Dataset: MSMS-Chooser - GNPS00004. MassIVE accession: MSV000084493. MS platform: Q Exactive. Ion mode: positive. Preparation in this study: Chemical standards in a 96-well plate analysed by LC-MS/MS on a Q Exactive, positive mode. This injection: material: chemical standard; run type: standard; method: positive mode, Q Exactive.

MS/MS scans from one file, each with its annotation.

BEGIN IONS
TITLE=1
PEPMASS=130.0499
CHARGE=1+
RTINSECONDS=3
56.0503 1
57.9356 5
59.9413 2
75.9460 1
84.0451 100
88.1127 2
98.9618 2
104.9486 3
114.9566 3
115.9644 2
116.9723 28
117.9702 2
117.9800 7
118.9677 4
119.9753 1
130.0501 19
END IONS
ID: Likely formula C5H7NO3 ([M+H]+, ion C5H8NO3+).
Assigned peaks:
- 84.0451 C4H6NO+
- 130.0501 precursor
Chance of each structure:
- 0.22 Pyroglutamic acid, O=C1CCC(C(=O)O)N1 as [M+H]+
- 0.07 glutamic acid, NC(CCC(=O)O)C(=O)O as [M+H-H2O]+
- 0.04 4-Oxoproline, O=C1CNC(C(=O)O)C1 as [M+H]+
- 0.67 something else

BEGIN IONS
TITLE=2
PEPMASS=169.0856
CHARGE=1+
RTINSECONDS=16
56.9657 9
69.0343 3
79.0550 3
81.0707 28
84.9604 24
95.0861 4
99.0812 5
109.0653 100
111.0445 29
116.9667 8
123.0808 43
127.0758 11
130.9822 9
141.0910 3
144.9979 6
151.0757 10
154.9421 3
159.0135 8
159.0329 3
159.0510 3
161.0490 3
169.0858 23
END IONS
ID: Likely formula C9H12O3 ([M+H]+, ion C9H13O3+).
Assigned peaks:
- 81.0707 C6H9+
- 99.0812 C6H11O+
- 109.0653 C7H9O+
- 111.0445 C6H7O2+
- 123.0808 C8H11O+
- 127.0758 C7H11O2+
- 151.0757 C9H11O2+
- 169.0858 precursor
Chance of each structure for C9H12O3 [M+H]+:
- 0.18 3-methyl-2-(3-oxobutyl)-2H-furan-5-one, CC(=O)CCC1OC(=O)C=C1C
- 0.14 3,5-dimethyl-5-(2-oxopropyl)furan-2-one, CC(=O)CC1(C)C=C(C)C(=O)O1
- 0.07 CC(=O)CCC1=C(C)COC1=O (in silico)
- 0.03 CC(=O)CC1OC(=O)C(C)=C1C (in silico)
- 0.58 something else
